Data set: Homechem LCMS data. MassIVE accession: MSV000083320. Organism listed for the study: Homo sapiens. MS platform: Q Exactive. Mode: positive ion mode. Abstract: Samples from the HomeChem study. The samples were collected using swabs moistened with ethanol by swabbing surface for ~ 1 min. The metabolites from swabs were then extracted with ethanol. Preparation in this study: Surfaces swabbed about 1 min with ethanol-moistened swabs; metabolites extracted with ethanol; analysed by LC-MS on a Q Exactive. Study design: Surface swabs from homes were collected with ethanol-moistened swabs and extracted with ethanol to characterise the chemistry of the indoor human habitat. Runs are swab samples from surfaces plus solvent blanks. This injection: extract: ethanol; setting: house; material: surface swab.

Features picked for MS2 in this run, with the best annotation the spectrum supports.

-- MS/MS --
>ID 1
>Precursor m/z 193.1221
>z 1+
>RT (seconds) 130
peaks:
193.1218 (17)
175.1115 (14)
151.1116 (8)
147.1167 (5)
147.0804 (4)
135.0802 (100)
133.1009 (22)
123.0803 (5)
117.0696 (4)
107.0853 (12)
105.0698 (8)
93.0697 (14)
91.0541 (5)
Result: The ion is C12H17O2+. (p = 1.00).
Peak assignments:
  193.1218: precursor
  175.1115: C12H15O+ loss of H2O
  151.1116: C10H15O+ loss of C2H2O
  147.1167: C11H15+ loss of CH2O2
  147.0804: C10H11O+ loss of C2H6O
  133.1009: C10H13+ loss of C2H4O2
  123.0803: C8H11O+ loss of C4H6O
  117.0696: C9H9+ loss of C3H8O2
  107.0853: C8H11+ loss of C4H6O2
  105.0698: C8H9+ loss of C4H8O2
  93.0697: C7H9+
  91.0541: C7H7+

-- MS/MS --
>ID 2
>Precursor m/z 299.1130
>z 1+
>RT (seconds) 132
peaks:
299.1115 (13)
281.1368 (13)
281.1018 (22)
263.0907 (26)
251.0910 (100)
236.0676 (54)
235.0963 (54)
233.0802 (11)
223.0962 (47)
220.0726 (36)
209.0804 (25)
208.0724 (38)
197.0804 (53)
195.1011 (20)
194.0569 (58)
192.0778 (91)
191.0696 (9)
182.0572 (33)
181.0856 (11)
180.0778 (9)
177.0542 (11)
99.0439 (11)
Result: The ion is C14H19O7+. (p = 0.99).
Peak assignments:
  299.1115: precursor
  281.1018: C14H17O6+ loss of H2O
  263.0907: C14H15O5+ loss of 2 H2O
  251.0910: C13H15O5+ loss of CH4O2
  236.0676: C12H12O5+•
  235.0963: C13H15O4+ loss of CH2O2 + H2O
  233.0802: C13H13O4+ loss of CH6O3
  223.0962: C12H15O4+ loss of C2H4O3
  220.0726: C12H12O4+•
  209.0804: C11H13O4+ loss of C3H6O3
  208.0724: C11H12O4+•
  197.0804: C10H13O4+
  195.1011: C11H15O3+
  194.0569: C10H10O4+•
  192.0778: C11H12O3+•
  191.0696: C11H11O3+
  182.0572: C9H10O4+•
  181.0856: C10H13O3+
  177.0542: C10H9O3+
  99.0439: C5H7O2+

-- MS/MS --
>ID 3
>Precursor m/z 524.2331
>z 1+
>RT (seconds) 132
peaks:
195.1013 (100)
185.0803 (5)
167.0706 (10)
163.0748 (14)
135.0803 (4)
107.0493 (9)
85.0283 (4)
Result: Ion C22H38NO13+, likely [M+NH4]+ of C22H34O13; structure open. (p = 0.99).
Peak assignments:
  195.1013: C11H15O3+
  185.0803: C9H13O4+
  167.0706: C9H11O3+
  163.0748: C10H11O2+
  107.0493: C7H7O+
  85.0283: C4H5O2+

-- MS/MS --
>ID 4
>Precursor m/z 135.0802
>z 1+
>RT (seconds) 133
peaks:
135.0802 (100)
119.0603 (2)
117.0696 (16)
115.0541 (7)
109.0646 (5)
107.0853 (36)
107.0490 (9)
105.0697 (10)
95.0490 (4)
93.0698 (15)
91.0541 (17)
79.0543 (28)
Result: The ion is C9H11O+. (p = 1.00) Co-elutes with 1, which gives this ion as a fragment: possibly formed in the source.
Peak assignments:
  117.0696: C9H9+ loss of H2O
  109.0646: C7H9O+ loss of C2H2
  107.0853: C8H11+ loss of CO
  107.0490: C7H7O+ loss of C2H4
  105.0697: C8H9+ loss of CH2O
  95.0490: C6H7O+ loss of C3H4
  93.0698: C7H9+ loss of C2H2O
  91.0541: C7H7+ loss of C2H4O
  79.0543: C6H7+ loss of C3H4O

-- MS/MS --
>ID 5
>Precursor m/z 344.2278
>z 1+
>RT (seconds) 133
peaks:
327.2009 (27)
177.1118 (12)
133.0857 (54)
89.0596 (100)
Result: Best structure, with high confidence: heptaethylene glycol, OCCOCCOCCOCCOCCOCCOCCO (C14H30O8, [M+NH4]+). Likely class: Organooxygen compounds. (p = 0.96).
Peak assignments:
  327.2009: C14H31O8+ loss of NH3
  177.1118: C8H17O4+ from *CCOCCOCCOCCO
  133.0857: C6H13O3+ from *CCOCCOCCO
  89.0596: C4H9O2+ from *CCOCCO
Ranked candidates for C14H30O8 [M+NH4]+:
  0.96 heptaethylene glycol, OCCOCCOCCOCCOCCOCCOCCO
  0.04 none of these

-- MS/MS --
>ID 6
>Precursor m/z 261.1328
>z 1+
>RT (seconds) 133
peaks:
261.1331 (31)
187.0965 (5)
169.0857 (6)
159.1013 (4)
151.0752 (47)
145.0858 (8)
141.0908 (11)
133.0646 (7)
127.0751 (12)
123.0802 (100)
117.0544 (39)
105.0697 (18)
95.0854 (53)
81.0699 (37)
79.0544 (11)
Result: The ion is C12H21O6+. (p = 0.99).
Peak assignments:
  261.1331: precursor
  187.0965: C9H15O4+ loss of C3H6O2
  169.0857: C9H13O3+ loss of C3H8O3
  159.1013: C8H15O3+
  151.0752: C9H11O2+
  145.0858: C7H13O3+
  141.0908: C8H13O2+
  133.0646: C9H9O+
  127.0751: C7H11O2+
  123.0802: C8H11O+
  117.0544: C5H9O3+
  105.0697: C8H9+
  95.0854: C7H11+
  81.0699: C6H9+
  79.0544: C6H7+

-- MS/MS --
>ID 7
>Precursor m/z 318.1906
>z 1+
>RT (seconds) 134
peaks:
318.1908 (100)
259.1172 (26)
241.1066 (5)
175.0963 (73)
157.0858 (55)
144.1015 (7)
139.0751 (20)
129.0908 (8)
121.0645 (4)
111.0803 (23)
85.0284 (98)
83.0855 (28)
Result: The ion is C15H28NO6+. Likely class: Fatty Acyls. (p = 1.00).
Peak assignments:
  318.1908: precursor
  259.1172: C12H19O6+ loss of C3H9N
  241.1066: C12H17O5+ loss of C3H11NO
  175.0963: C8H15O4+
  157.0858: C8H13O3+
  144.1015: C7H14NO2+
  139.0751: C8H11O2+
  129.0908: C7H13O2+
  121.0645: C8H9O+
  111.0803: C7H11O+
  85.0284: C4H5O2+
  83.0855: C6H11+

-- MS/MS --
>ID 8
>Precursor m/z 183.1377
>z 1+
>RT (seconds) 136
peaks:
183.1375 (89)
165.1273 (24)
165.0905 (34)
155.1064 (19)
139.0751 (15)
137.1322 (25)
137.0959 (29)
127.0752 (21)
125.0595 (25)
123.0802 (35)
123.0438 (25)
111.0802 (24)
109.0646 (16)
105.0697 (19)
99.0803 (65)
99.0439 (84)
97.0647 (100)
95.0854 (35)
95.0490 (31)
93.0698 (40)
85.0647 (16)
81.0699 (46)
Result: The ion is C11H19O2+. (p = 1.00).
Peak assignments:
  183.1375: precursor
  165.1273: C11H17O+ loss of H2O
  155.1064: C9H15O2+ loss of C2H4
  139.0751: C8H11O2+ loss of C3H8
  137.1322: C10H17+ loss of CH2O2
  137.0959: C9H13O+ loss of C2H6O
  127.0752: C7H11O2+ loss of C4H8
  125.0595: C7H9O2+ loss of C4H10
  123.0802: C8H11O+ loss of C3H8O
  111.0802: C7H11O+ loss of C4H8O
  109.0646: C7H9O+ loss of C4H10O
  105.0697: C8H9+ loss of C3H10O2
  99.0803: C6H11O+ loss of C5H8O
  99.0439: C5H7O2+ loss of C6H12
  97.0647: C6H9O+ loss of C5H10O
  95.0854: C7H11+ loss of C4H8O2
  95.0490: C6H7O+ loss of C5H12O
  93.0698: C7H9+ loss of C4H10O2
  85.0647: C5H9O+ loss of C6H10O
  81.0699: C6H9+

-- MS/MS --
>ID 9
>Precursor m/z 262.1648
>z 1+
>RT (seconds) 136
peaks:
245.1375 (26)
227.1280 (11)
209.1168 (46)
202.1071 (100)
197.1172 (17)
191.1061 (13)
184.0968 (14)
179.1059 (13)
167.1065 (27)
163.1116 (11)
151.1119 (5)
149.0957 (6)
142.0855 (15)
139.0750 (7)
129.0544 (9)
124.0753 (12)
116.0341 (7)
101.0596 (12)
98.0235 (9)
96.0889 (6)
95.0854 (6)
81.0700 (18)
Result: The ion is C12H24NO5+. (p = 1.00).
Peak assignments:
  245.1375: C12H21O5+ loss of NH3
  227.1280: C12H19O4+ loss of H2O + NH3
  209.1168: C12H17O3+ loss of 2 H2O + NH3
  202.1071: C9H16NO4+ loss of C3H8O
  197.1172: C11H17O3+ loss of CH7NO2
  191.1061: C12H15O2+ loss of H9NO3
  184.0968: C9H14NO3+ loss of C3H10O2
  179.1059: C11H15O2+ loss of CH9NO3
  167.1065: C10H15O2+ loss of C2H9NO3
  163.1116: C11H15O+ loss of CH9NO4
  151.1119: C10H15O+
  149.0957: C10H13O+
  139.0750: C8H11O2+
  129.0544: C6H9O3+
  101.0596: C5H9O2+
  95.0854: C7H11+
  81.0700: C6H9+

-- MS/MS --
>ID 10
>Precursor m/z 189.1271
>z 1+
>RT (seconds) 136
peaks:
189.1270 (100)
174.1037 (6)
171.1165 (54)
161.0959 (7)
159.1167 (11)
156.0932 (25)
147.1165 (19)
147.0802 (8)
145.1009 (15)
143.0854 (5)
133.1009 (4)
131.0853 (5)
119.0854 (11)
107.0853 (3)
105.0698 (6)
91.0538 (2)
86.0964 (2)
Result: The ion is C13H17O+. (p = 1.00).
Peak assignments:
  189.1270: precursor
  174.1037: C12H14O+•
  171.1165: C13H15+ loss of H2O
  161.0959: C11H13O+ loss of C2H4
  159.1167: C12H15+ loss of CH2O
  156.0932: C12H12+•
  147.1165: C11H15+ loss of C2H2O
  147.0802: C10H11O+ loss of C3H6
  145.1009: C11H13+ loss of C2H4O
  143.0854: C11H11+ loss of C2H6O
  133.1009: C10H13+ loss of C3H4O
  131.0853: C10H11+ loss of C3H6O
  119.0854: C9H11+ loss of C4H6O
  107.0853: C8H11+ loss of C5H6O
  105.0698: C8H9+ loss of C5H8O
  91.0538: C7H7+ loss of C6H10O

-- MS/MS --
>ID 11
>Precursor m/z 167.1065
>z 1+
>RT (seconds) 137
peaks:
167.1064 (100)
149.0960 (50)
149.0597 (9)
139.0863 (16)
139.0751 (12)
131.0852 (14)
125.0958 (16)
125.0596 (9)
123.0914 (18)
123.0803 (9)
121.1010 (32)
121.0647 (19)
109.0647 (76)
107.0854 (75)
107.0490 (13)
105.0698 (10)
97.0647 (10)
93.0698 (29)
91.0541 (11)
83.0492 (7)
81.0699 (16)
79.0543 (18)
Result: The ion is C10H15O2+. (p = 1.00).
Peak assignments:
  167.1064: precursor
  149.0960: C10H13O+ loss of H2O
  139.0751: C8H11O2+ loss of C2H4
  131.0852: C10H11+ loss of 2 H2O
  125.0596: C7H9O2+ loss of C3H6
  123.0803: C8H11O+ loss of C2H4O
  121.1010: C9H13+ loss of CH2O2
  121.0647: C8H9O+ loss of C2H6O
  109.0647: C7H9O+ loss of C3H6O
  107.0854: C8H11+ loss of C2H4O2
  107.0490: C7H7O+ loss of C3H8O
  105.0698: C8H9+ loss of C2H6O2
  97.0647: C6H9O+ loss of C4H6O
  93.0698: C7H9+ loss of C3H6O2
  91.0541: C7H7+ loss of C3H8O2
  83.0492: C5H7O+ loss of C5H8O
  81.0699: C6H9+ loss of C4H6O2
  79.0543: C6H7+ loss of C4H8O2

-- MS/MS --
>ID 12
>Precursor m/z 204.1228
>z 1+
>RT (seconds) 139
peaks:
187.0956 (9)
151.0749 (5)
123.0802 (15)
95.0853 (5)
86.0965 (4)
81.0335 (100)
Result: The ion is C9H18NO4+. (p = 1.00).
Peak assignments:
  187.0956: C9H15O4+ loss of NH3
  151.0749: C9H11O2+ loss of 2 H2O + NH3
  123.0802: C8H11O+ loss of CH7NO3
  95.0853: C7H11+
  81.0335: C5H5O+
